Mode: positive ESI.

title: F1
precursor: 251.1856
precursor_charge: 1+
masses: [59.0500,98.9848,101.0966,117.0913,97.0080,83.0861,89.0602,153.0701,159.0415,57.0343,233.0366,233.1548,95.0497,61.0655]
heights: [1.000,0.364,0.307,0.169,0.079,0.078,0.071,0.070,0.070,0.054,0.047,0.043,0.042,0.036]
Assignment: Likely formula C12H26O5 ([M+H]+, ion C12H27O5+). Elutes at 36 s. Collision energy 27.5.
Structure candidates for C12H26O5 [M+H]+, most likely first: 31% Tetrapropylene glycol, CC(O)COC(C)COC(C)COC(C)CO | 6% 1-[2-[2-(2-hydroxypropoxy)propoxy]propoxy]propan-2-ol, CC(O)COCC(C)OCC(C)OCC(C)O | 5% 3-[3-[3-(3-hydroxypropoxy)propoxy]propoxy]propan-1-ol, OCCCOCCCOCCCOCCCO | 3% CC(O)COC(C)COCC(C)OCC(C)O | 55% none of these
Assigned peaks: 57.0343 C3H5O+ | 59.0500 C3H7O+ | 83.0861 C6H11+ | 89.0602 C4H9O2+ | 95.0497 C6H7O+ | 101.0966 C6H13O+ | 117.0913 C6H13O2+

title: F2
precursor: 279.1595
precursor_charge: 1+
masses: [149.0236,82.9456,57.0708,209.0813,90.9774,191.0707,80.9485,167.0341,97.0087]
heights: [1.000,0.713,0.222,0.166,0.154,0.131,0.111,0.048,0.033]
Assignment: The ion is C16H23O4+. Class: Benzene and substituted derivatives. Elutes at 44 s. Collision energy 27.5.
Structure candidates for C16H22O4 [M+H]+, most likely first: 13% Diisobutyl phthalate, CC(C)COC(=O)c1ccccc1C(=O)OCC(C)C | 3% O=C1CCC2(CC1)OOC1(O2)C2CC3CC(C2)CC1C3 | 84% none of these
Assigned peaks: 57.0708 C4H9+ | 149.0236 C8H5O3+ | 167.0341 C8H7O4+ | 191.0707 C11H11O3+ (loss of C5H12O) | 209.0813 C11H13O4+ (loss of C5H10)

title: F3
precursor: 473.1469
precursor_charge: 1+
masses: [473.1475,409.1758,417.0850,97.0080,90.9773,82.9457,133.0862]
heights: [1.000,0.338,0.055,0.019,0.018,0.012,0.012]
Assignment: Not annotated. Elutes at 55 s. Collision energy 27.5.

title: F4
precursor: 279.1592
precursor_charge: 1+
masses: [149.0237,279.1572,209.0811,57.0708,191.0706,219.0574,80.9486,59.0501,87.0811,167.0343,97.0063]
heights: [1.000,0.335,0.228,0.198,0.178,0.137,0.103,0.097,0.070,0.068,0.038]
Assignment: Likely formula C16H22O4 ([M+H]+, ion C16H23O4+). Elutes at 58 s. Collision energy 27.5.
Structure candidates for C16H22O4 [M+H]+, most likely first: 5% 2-O-pentan-2-yl 1-O-propyl benzene-1,2-dicarboxylate, CCCOC(=O)c1ccccc1C(=O)OC(C)CCC | 4% Dibutyl phthalate, CCCCOC(=O)c1ccccc1C(=O)OCCCC | 3% Diisobutyl phthalate, CC(C)COC(=O)c1ccccc1C(=O)OCC(C)C | 88% none of these
Assigned peaks: 57.0708 C4H9+ | 59.0501 C3H7O+ | 87.0811 C5H11O+ | 149.0237 C8H5O3+ | 167.0343 C8H7O4+ | 191.0706 C11H11O3+ (loss of C5H12O) | 209.0811 C11H13O4+ (loss of C5H10) | 279.1572 C16H23O4+ precursor

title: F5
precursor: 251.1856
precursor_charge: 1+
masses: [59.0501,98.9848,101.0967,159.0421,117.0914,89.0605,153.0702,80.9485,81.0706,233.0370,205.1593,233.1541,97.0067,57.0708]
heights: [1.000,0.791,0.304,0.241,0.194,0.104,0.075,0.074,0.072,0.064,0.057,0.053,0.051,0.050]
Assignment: Likely formula C12H26O5 ([M+H]+, ion C12H27O5+). Class: Organooxygen compounds. Elutes at 69 s. Collision energy 27.5.
Structure candidates for C12H26O5 [M+H]+, most likely first: 31% Tetrapropylene glycol, CC(O)COC(C)COC(C)COC(C)CO | 6% 1-[2-[2-(2-hydroxypropoxy)propoxy]propoxy]propan-2-ol, CC(O)COCC(C)OCC(C)OCC(C)O | 5% 3-[3-[3-(3-hydroxypropoxy)propoxy]propoxy]propan-1-ol, OCCCOCCCOCCCOCCCO | 3% CC(O)COC(C)COCC(C)OCC(C)O | 55% none of these
Assigned peaks: 57.0708 C4H9+ | 59.0501 C3H7O+ | 81.0706 C6H9+ | 89.0605 C4H9O2+ | 101.0967 C6H13O+ | 117.0914 C6H13O2+

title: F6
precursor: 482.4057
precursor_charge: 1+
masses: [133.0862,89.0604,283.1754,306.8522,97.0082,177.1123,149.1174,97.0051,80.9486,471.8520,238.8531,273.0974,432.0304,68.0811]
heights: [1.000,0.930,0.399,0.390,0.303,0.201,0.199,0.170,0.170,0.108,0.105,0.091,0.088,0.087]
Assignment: Likely formula C25H52O7 ([M+NH4]+, ion C25H56NO7+). Elutes at 72 s. Collision energy 27.5.
Structure candidates for C25H52O7 [M+NH4]+, most likely first: 29% CCCCCCCCCCCCCOCCOCCOCCOCCOCCOCCO | 4% CC(C)CCCCCCCCCCOCCOCCOCCOCCOCCOCCO | 4% CCCCCCCCCCCC(C)OCCOCCOCCOCCOCCOCCO (in silico) | 63% none of these
Assigned peaks: 149.1174 C7H17O3+ | 283.1754 C12H27O7+

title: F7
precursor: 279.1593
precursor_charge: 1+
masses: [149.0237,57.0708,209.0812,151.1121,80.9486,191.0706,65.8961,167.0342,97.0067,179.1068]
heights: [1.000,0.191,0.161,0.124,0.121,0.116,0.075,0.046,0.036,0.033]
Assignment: Likely formula C16H22O4 ([M+H]+, ion C16H23O4+). Class: Benzene and substituted derivatives. Elutes at 74 s. Collision energy 27.5.
Structure candidates for C16H22O4 [M+H]+, most likely first: 5% 2-O-pentan-2-yl 1-O-propyl benzene-1,2-dicarboxylate, CCCOC(=O)c1ccccc1C(=O)OC(C)CCC | 4% Dibutyl phthalate, CCCCOC(=O)c1ccccc1C(=O)OCCCC | 3% Diisobutyl phthalate, CC(C)COC(=O)c1ccccc1C(=O)OCC(C)C | 88% none of these
Assigned peaks: 57.0708 C4H9+ | 149.0237 C8H5O3+ | 151.1121 C10H15O+ | 167.0342 C8H7O4+ | 191.0706 C11H11O3+ (loss of C5H12O) | 209.0812 C11H13O4+ (loss of C5H10)

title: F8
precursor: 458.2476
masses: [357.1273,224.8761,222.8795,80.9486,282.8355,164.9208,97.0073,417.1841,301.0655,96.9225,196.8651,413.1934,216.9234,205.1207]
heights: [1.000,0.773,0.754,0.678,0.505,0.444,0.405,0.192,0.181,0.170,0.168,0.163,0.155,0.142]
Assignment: Not annotated. Elutes at 75 s. Collision energy 27.5.

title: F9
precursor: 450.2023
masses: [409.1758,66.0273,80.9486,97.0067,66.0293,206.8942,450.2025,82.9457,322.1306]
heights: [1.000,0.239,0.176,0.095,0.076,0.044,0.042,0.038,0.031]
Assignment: Unknown. Elutes at 77 s. Collision energy 27.5.

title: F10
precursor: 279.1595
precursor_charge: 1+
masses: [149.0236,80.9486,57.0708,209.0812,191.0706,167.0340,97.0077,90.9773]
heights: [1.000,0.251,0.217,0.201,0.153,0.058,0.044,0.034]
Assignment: Likely formula C16H22O4 ([M+H]+, ion C16H23O4+). Elutes at 85 s. Collision energy 27.5.
Structure candidates for C16H22O4 [M+H]+, most likely first: 6% 2-O-pentan-2-yl 1-O-propyl benzene-1,2-dicarboxylate, CCCOC(=O)c1ccccc1C(=O)OC(C)CCC | 4% Dibutyl phthalate, CCCCOC(=O)c1ccccc1C(=O)OCCCC | 3% Diisobutyl phthalate, CC(C)COC(=O)c1ccccc1C(=O)OCC(C)C | 87% none of these
Assigned peaks: 57.0708 C4H9+ | 149.0236 C8H5O3+ | 167.0340 C8H7O4+ | 191.0706 C11H11O3+ (loss of C5H12O) | 209.0812 C11H13O4+ (loss of C5H10)

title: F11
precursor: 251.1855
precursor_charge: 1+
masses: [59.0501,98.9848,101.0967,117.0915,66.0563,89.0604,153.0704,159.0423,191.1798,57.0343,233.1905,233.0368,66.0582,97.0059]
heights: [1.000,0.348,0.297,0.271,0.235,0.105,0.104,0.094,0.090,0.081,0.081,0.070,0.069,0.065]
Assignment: Likely formula C12H26O5 ([M+H]+, ion C12H27O5+). Class: Organooxygen compounds. Elutes at 90 s. Collision energy 27.5.
Structure candidates for C12H26O5 [M+H]+, most likely first: 31% Tetrapropylene glycol, CC(O)COC(C)COC(C)COC(C)CO | 6% 1-[2-[2-(2-hydroxypropoxy)propoxy]propoxy]propan-2-ol, CC(O)COCC(C)OCC(C)OCC(C)O | 5% 3-[3-[3-(3-hydroxypropoxy)propoxy]propoxy]propan-1-ol, OCCCOCCCOCCCOCCCO | 3% CC(O)COC(C)COCC(C)OCC(C)O | 55% none of these
Assigned peaks: 57.0343 C3H5O+ | 59.0501 C3H7O+ | 89.0604 C4H9O2+ | 101.0967 C6H13O+ | 117.0915 C6H13O2+

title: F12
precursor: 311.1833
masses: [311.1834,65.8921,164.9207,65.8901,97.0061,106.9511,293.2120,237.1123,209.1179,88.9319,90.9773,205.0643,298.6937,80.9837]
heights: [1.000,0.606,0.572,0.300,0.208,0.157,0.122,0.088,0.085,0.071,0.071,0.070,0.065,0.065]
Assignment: Unassigned. Elutes at 93 s. Collision energy 27.5.

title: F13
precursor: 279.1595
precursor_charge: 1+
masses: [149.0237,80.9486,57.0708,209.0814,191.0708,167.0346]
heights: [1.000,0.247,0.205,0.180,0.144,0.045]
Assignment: Likely formula C16H22O4 ([M+H]+, ion C16H23O4+). Class: Benzene and substituted derivatives. Elutes at 95 s. Collision energy 27.5.
Structure candidates for C16H22O4 [M+H]+, most likely first: 6% 2-O-pentan-2-yl 1-O-propyl benzene-1,2-dicarboxylate, CCCOC(=O)c1ccccc1C(=O)OC(C)CCC | 4% Dibutyl phthalate, CCCCOC(=O)c1ccccc1C(=O)OCCCC | 3% Diisobutyl phthalate, CC(C)COC(=O)c1ccccc1C(=O)OCC(C)C | 87% none of these
Assigned peaks: 57.0708 C4H9+ | 149.0237 C8H5O3+ | 167.0346 C8H7O4+ | 191.0708 C11H11O3+ (loss of C5H12O) | 209.0814 C11H13O4+ (loss of C5H10)

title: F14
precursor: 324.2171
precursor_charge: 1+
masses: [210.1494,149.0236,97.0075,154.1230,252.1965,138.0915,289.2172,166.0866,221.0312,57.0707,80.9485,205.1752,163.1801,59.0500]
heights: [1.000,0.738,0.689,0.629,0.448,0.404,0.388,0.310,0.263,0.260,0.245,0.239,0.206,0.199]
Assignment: The ion is C18H30NO4+. Elutes at 100 s. Collision energy 27.5.
Structure candidates, most likely first: 23% Dipentyl phthalate, CCCCCOC(=O)c1ccccc1C(=O)OCCCCC as [M+NH4]+ | 3% O=C(O)CC1(CNC(=O)OC2C=CCCCCC2)CCCCC1 as [M+H]+ (in silico) | 74% none of these
Assigned peaks: 57.0707 C4H9+ | 59.0500 C3H7O+ | 138.0915 C8H12NO+ | 149.0236 C8H5O3+ | 154.1230 C9H16NO+ | 166.0866 C9H12NO2+ | 210.1494 C12H20NO2+ | 252.1965 C15H26NO2+ (loss of C3H4O2)

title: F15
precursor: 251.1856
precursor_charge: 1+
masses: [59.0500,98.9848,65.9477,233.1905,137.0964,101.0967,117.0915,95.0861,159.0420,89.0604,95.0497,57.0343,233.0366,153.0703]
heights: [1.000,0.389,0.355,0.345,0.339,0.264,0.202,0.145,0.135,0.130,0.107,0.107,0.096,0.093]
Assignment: Likely formula C12H26O5 ([M+H]+, ion C12H27O5+). Elutes at 101 s. Collision energy 27.5.
Structure candidates for C12H26O5 [M+H]+, most likely first: 31% Tetrapropylene glycol, CC(O)COC(C)COC(C)COC(C)CO | 6% 1-[2-[2-(2-hydroxypropoxy)propoxy]propoxy]propan-2-ol, CC(O)COCC(C)OCC(C)OCC(C)O | 5% 3-[3-[3-(3-hydroxypropoxy)propoxy]propoxy]propan-1-ol, OCCCOCCCOCCCOCCCO | 3% CC(O)COC(C)COCC(C)OCC(C)O | 55% none of these
Assigned peaks: 57.0343 C3H5O+ | 59.0500 C3H7O+ | 89.0604 C4H9O2+ | 95.0497 C6H7O+ | 95.0861 C7H11+ | 101.0967 C6H13O+ | 117.0915 C6H13O2+ | 137.0964 C9H13O+

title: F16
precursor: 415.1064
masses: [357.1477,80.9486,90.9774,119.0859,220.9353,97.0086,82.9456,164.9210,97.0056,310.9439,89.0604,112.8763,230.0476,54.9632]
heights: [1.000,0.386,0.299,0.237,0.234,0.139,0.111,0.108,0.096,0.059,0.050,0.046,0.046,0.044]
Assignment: Unknown. Elutes at 105 s. Collision energy 27.5.

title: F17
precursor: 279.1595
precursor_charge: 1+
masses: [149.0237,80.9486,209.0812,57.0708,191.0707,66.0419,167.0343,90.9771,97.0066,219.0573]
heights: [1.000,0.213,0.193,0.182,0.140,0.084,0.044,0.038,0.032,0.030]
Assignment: Likely formula C16H22O4 ([M+H]+, ion C16H23O4+). Elutes at 106 s. Collision energy 27.5.
Structure candidates for C16H22O4 [M+H]+, most likely first: 5% 2-O-pentan-2-yl 1-O-propyl benzene-1,2-dicarboxylate, CCCOC(=O)c1ccccc1C(=O)OC(C)CCC | 4% Dibutyl phthalate, CCCCOC(=O)c1ccccc1C(=O)OCCCC | 3% Diisobutyl phthalate, CC(C)COC(=O)c1ccccc1C(=O)OCC(C)C | 88% none of these
Assigned peaks: 57.0708 C4H9+ | 149.0237 C8H5O3+ | 167.0343 C8H7O4+ | 191.0707 C11H11O3+ (loss of C5H12O) | 209.0812 C11H13O4+ (loss of C5H10)

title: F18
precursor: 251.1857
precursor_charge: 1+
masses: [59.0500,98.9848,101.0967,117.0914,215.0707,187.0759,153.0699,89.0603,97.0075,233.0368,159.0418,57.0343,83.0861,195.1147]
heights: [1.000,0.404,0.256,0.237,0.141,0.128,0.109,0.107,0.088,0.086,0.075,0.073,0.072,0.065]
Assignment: Likely formula C12H26O5 ([M+H]+, ion C12H27O5+). Elutes at 113 s. Collision energy 27.5.
Structure candidates for C12H26O5 [M+H]+, most likely first: 31% Tetrapropylene glycol, CC(O)COC(C)COC(C)COC(C)CO | 6% 1-[2-[2-(2-hydroxypropoxy)propoxy]propoxy]propan-2-ol, CC(O)COCC(C)OCC(C)OCC(C)O | 5% 3-[3-[3-(3-hydroxypropoxy)propoxy]propoxy]propan-1-ol, OCCCOCCCOCCCOCCCO | 3% CC(O)COC(C)COCC(C)OCC(C)O | 55% none of these
Assigned peaks: 57.0343 C3H5O+ | 59.0500 C3H7O+ | 83.0861 C6H11+ | 89.0603 C4H9O2+ | 101.0967 C6H13O+ | 117.0914 C6H13O2+

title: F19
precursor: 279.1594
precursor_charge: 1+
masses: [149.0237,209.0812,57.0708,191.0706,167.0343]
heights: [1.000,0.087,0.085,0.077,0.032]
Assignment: Likely formula C16H22O4 ([M+H]+, ion C16H23O4+). Class: Benzene and substituted derivatives. Elutes at 116 s. Collision energy 27.5.
Structure candidates for C16H22O4 [M+H]+, most likely first: 6% 2-O-pentan-2-yl 1-O-propyl benzene-1,2-dicarboxylate, CCCOC(=O)c1ccccc1C(=O)OC(C)CCC | 4% Dibutyl phthalate, CCCCOC(=O)c1ccccc1C(=O)OCCCC | 3% Diisobutyl phthalate, CC(C)COC(=O)c1ccccc1C(=O)OCC(C)C | 87% none of these
Assigned peaks: 57.0708 C4H9+ | 149.0237 C8H5O3+ | 191.0706 C11H11O3+ (loss of C5H12O) | 209.0812 C11H13O4+ (loss of C5H10)

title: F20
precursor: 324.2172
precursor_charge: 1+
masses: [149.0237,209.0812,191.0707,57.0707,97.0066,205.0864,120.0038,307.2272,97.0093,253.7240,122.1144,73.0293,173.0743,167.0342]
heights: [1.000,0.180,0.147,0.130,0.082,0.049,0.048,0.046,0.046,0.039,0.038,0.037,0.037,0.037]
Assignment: Likely formula C18H26O4 ([M+NH4]+, ion C18H30NO4+). Elutes at 122 s. Collision energy 27.5.
Assigned peaks: 57.0707 C4H9+ | 149.0237 C8H5O3+ | 209.0812 C11H13O4+

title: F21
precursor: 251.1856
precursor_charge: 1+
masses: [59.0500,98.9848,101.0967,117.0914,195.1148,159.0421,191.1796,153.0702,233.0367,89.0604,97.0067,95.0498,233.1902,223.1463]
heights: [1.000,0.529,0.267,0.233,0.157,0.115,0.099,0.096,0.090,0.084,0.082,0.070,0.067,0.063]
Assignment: Likely formula C12H26O5 ([M+H]+, ion C12H27O5+). Class: Organooxygen compounds. Elutes at 123 s. Collision energy 27.5.
Structure candidates for C12H26O5 [M+H]+, most likely first: 31% Tetrapropylene glycol, CC(O)COC(C)COC(C)COC(C)CO | 6% 1-[2-[2-(2-hydroxypropoxy)propoxy]propoxy]propan-2-ol, CC(O)COCC(C)OCC(C)OCC(C)O | 5% 3-[3-[3-(3-hydroxypropoxy)propoxy]propoxy]propan-1-ol, OCCCOCCCOCCCOCCCO | 3% CC(O)COC(C)COCC(C)OCC(C)O | 55% none of these
Assigned peaks: 59.0500 C3H7O+ | 89.0604 C4H9O2+ | 95.0498 C6H7O+ | 101.0967 C6H13O+ | 117.0914 C6H13O2+

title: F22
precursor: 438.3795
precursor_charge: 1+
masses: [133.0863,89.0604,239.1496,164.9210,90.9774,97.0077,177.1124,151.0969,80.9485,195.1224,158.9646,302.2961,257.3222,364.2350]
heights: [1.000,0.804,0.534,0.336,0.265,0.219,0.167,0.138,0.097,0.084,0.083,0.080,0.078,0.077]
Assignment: Likely formula C23H48O6 ([M+NH4]+, ion C23H52NO6+). Elutes at 126 s. Collision energy 27.5.
Structure candidates for C23H48O6 [M+NH4]+, most likely first: 31% 2-[2-[2-[2-(2-tridecoxyethoxy)ethoxy]ethoxy]ethoxy]ethanol, CCCCCCCCCCCCCOCCOCCOCCOCCOCCO | 5% CCCCCCCCCCCC(C)OCCOCCOCCOCCOCCO (in silico) | 64% none of these
Assigned peaks: 151.0969 C6H15O4+ | 195.1224 C8H19O5+ | 239.1496 C10H23O6+

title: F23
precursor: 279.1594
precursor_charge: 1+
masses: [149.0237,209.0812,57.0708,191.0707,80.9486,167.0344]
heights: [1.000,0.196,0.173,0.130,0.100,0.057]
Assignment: Likely formula C16H22O4 ([M+H]+, ion C16H23O4+). Elutes at 127 s. Collision energy 27.5.
Structure candidates for C16H22O4 [M+H]+, most likely first: 6% 2-O-pentan-2-yl 1-O-propyl benzene-1,2-dicarboxylate, CCCOC(=O)c1ccccc1C(=O)OC(C)CCC | 4% Dibutyl phthalate, CCCCOC(=O)c1ccccc1C(=O)OCCCC | 3% Diisobutyl phthalate, CC(C)COC(=O)c1ccccc1C(=O)OCC(C)C | 87% none of these
Assigned peaks: 57.0708 C4H9+ | 149.0237 C8H5O3+ | 167.0344 C8H7O4+ | 191.0707 C11H11O3+ (loss of C5H12O) | 209.0812 C11H13O4+ (loss of C5H10)

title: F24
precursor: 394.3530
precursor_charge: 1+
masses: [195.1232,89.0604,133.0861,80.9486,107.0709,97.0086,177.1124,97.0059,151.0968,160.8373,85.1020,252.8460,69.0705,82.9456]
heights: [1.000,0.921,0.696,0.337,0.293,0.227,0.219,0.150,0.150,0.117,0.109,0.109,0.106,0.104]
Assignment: Likely formula C21H44O5 ([M+NH4]+, ion C21H48NO5+). Elutes at 131 s. Collision energy 27.5.
Structure candidates for C21H44O5 [M+NH4]+, most likely first: 30% 2-[2-[2-(2-tridecoxyethoxy)ethoxy]ethoxy]ethanol, CCCCCCCCCCCCCOCCOCCOCCOCCO | 5% 2-[2-[2-[2-(11-methyldodecoxy)ethoxy]ethoxy]ethoxy]ethanol, CC(C)CCCCCCCCCCOCCOCCOCCOCCO | 65% none of these
Assigned peaks: 69.0705 C5H9+ | 85.1020 C6H13+ | 107.0709 C4H11O3+ | 151.0968 C6H15O4+ | 195.1232 C8H19O5+

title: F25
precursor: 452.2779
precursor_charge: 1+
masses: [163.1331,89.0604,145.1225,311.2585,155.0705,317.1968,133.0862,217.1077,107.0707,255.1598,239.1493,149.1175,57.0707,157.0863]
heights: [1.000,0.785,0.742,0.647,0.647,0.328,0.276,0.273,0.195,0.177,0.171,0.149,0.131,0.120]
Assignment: The ion is C21H43NO7P+. Elutes at 132 s. Collision energy 27.5.
Assigned peaks: 57.0707 C4H9+ | 89.0604 C4H9O2+ | 107.0707 C4H11O3+ | 133.0862 C6H13O3+ | 145.1225 C8H17O2+ | 149.1175 C7H17O3+ | 155.0705 C8H11O3+ | 157.0863 C8H13O3+ | 163.1331 C8H19O3+ | 255.1598 C14H23O4+ | 311.2585 C19H35O3+

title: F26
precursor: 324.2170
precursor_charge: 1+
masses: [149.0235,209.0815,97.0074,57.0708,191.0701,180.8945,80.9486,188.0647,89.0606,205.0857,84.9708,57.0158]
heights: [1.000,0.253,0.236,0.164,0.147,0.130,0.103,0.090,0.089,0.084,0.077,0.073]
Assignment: Likely formula C18H26O4 ([M+NH4]+, ion C18H30NO4+). Elutes at 132 s. Collision energy 27.5.
Assigned peaks: 57.0708 C4H9+ | 149.0235 C8H5O3+ | 209.0815 C11H13O4+

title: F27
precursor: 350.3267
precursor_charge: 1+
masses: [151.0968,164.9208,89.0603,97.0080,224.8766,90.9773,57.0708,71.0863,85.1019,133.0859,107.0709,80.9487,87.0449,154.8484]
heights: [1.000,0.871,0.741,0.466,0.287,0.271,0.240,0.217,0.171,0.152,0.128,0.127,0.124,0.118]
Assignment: Likely formula C19H40O4 ([M+NH4]+, ion C19H44NO4+). Class: Organooxygen compounds. Elutes at 133 s. Collision energy 27.5.
Structure candidates for C19H40O4 [M+NH4]+, most likely first: 49% 2-[2-(2-tridecoxyethoxy)ethoxy]ethanol, CCCCCCCCCCCCCOCCOCCOCCO | 5% 2-[2-(2-tridecan-2-yloxyethoxy)ethoxy]ethanol, CCCCCCCCCCCC(C)OCCOCCOCCO | 46% none of these
Assigned peaks: 57.0708 C4H9+ | 71.0863 C5H11+ | 85.1019 C6H13+ | 87.0449 C4H7O2+ | 107.0709 C4H11O3+ | 151.0968 C6H15O4+

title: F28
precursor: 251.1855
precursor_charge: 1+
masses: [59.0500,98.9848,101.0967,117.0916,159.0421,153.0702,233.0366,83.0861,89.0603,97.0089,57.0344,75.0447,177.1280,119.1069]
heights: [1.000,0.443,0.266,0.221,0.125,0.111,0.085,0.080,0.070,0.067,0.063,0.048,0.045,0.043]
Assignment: Likely formula C12H26O5 ([M+H]+, ion C12H27O5+). Elutes at 134 s. Collision energy 27.5.
Structure candidates for C12H26O5 [M+H]+, most likely first: 31% Tetrapropylene glycol, CC(O)COC(C)COC(C)COC(C)CO | 6% 1-[2-[2-(2-hydroxypropoxy)propoxy]propoxy]propan-2-ol, CC(O)COCC(C)OCC(C)OCC(C)O | 5% 3-[3-[3-(3-hydroxypropoxy)propoxy]propoxy]propan-1-ol, OCCCOCCCOCCCOCCCO | 3% CC(O)COC(C)COCC(C)OCC(C)O | 55% none of these
Assigned peaks: 57.0344 C3H5O+ | 59.0500 C3H7O+ | 75.0447 C3H7O2+ | 83.0861 C6H11+ | 89.0603 C4H9O2+ | 101.0967 C6H13O+ | 117.0916 C6H13O2+ | 119.1069 C6H15O2+

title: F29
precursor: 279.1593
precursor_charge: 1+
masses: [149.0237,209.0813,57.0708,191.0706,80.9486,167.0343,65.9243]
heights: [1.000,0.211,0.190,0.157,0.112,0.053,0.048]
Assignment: Likely formula C16H22O4 ([M+H]+, ion C16H23O4+). Elutes at 138 s. Collision energy 27.5.
Structure candidates for C16H22O4 [M+H]+, most likely first: 6% 2-O-pentan-2-yl 1-O-propyl benzene-1,2-dicarboxylate, CCCOC(=O)c1ccccc1C(=O)OC(C)CCC | 4% Dibutyl phthalate, CCCCOC(=O)c1ccccc1C(=O)OCCCC | 3% Diisobutyl phthalate, CC(C)COC(=O)c1ccccc1C(=O)OCC(C)C | 87% none of these
Assigned peaks: 57.0708 C4H9+ | 149.0237 C8H5O3+ | 167.0343 C8H7O4+ | 191.0706 C11H11O3+ (loss of C5H12O) | 209.0813 C11H13O4+ (loss of C5H10)

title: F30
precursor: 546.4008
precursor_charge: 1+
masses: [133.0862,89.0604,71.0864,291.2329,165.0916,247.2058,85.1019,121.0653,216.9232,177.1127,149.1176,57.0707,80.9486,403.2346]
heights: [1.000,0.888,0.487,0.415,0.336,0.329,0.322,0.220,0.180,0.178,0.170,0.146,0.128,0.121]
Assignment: Likely formula C29H52O8 ([M+NH4]+, ion C29H56NO8+). Elutes at 139 s. Collision energy 27.5.
Structure candidates for C29H52O8 [M+NH4]+, most likely first: 49% CCCCCCCCCc1ccc(OCCOCCOCCOCCOCCOCCOCCO)cc1 | 6% CCCCCCC(C)(C)c1ccc(OCCOCCOCCOCCOCCOCCOCCO)cc1 | 5% CCC(C)CCC(CC)c1ccc(OCCOCCOCCOCCOCCOCCOCCO)cc1 | 3% CC(C)CCCCCCc1ccc(OCCOCCOCCOCCOCCOCCOCCO)cc1 | 37% none of these
Assigned peaks: 57.0707 C4H9+ | 71.0864 C5H11+ | 85.1019 C6H13+ | 121.0653 C8H9O+ | 149.1176 C7H17O3+ | 165.0916 C10H13O2+ | 247.2058 C17H27O+ | 291.2329 C19H31O2+ | 403.2346 C20H35O8+

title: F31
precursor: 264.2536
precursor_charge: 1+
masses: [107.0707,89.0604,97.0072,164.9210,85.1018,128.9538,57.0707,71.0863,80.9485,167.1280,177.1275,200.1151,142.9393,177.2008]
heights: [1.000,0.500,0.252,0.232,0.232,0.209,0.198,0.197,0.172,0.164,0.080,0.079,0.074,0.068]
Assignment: Likely formula C14H30O3 ([M+NH4]+, ion C14H34NO3+). Class: Organooxygen compounds. Elutes at 142 s. Collision energy 27.5.
Structure candidates for C14H30O3 [M+NH4]+, most likely first: 49% 2-(2-decoxyethoxy)ethanol, CCCCCCCCCCOCCOCCO | 9% 2-[2-(8-methylnonoxy)ethoxy]ethanol, CC(C)CCCCCCCOCCOCCO | 5% 2-[2-(7-methylnonoxy)ethoxy]ethanol, CCC(C)CCCCCCOCCOCCO | 4% 2-[2-(3-methylnonoxy)ethoxy]ethanol, CCCCCCC(C)CCOCCOCCO | 33% none of these
Assigned peaks: 57.0707 C4H9+ | 71.0863 C5H11+ | 85.1018 C6H13+ | 107.0707 C4H11O3+

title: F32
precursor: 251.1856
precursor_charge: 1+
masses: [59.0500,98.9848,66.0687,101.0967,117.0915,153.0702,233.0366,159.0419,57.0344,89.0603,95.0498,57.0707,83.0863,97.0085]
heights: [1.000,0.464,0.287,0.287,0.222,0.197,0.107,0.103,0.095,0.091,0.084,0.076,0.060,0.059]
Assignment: Likely formula C12H26O5 ([M+H]+, ion C12H27O5+). Elutes at 144 s. Collision energy 27.5.
Structure candidates for C12H26O5 [M+H]+, most likely first: 31% Tetrapropylene glycol, CC(O)COC(C)COC(C)COC(C)CO | 6% 1-[2-[2-(2-hydroxypropoxy)propoxy]propoxy]propan-2-ol, CC(O)COCC(C)OCC(C)OCC(C)O | 5% 3-[3-[3-(3-hydroxypropoxy)propoxy]propoxy]propan-1-ol, OCCCOCCCOCCCOCCCO | 3% CC(O)COC(C)COCC(C)OCC(C)O | 55% none of these
Assigned peaks: 57.0344 C3H5O+ | 57.0707 C4H9+ | 59.0500 C3H7O+ | 83.0863 C6H11+ | 89.0603 C4H9O2+ | 95.0498 C6H7O+ | 101.0967 C6H13O+ | 117.0915 C6H13O2+

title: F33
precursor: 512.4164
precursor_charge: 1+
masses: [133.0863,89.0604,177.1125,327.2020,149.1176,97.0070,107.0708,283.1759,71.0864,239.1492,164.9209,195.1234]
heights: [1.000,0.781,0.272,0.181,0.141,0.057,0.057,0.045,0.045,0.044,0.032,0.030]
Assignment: Likely formula C26H54O8 ([M+NH4]+, ion C26H58NO8+). Class: Organooxygen compounds. Elutes at 145 s. Collision energy 27.5.
Structure candidates for C26H54O8 [M+NH4]+, most likely first: 32% Dodecylheptaglycol, CCCCCCCCCCCCOCCOCCOCCOCCOCCOCCOCCO | 4% CCCCCCCCCCC(C)OCCOCCOCCOCCOCCOCCOCCO (in silico) | 64% none of these
Assigned peaks: 71.0864 C5H11+ | 89.0604 C4H9O2+ | 107.0708 C4H11O3+ | 133.0863 C6H13O3+ | 149.1176 C7H17O3+ | 177.1125 C8H17O4+ | 239.1492 C10H23O6+ | 283.1759 C12H27O7+ | 327.2020 C14H31O8+

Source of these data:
Organism: Homo sapiens
Mass spectrometer: Thermo Q Exactive Orbitrap
Preparation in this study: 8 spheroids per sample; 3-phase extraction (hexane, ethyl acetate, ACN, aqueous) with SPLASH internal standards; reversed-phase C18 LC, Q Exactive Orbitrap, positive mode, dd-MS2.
Treatment: adipogenic differentiation cocktail
Extract: ACN phase
Material: Adipocyte spheroids
Strain: TERT-hWA
Method: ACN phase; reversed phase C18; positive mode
Time: day 12
Study: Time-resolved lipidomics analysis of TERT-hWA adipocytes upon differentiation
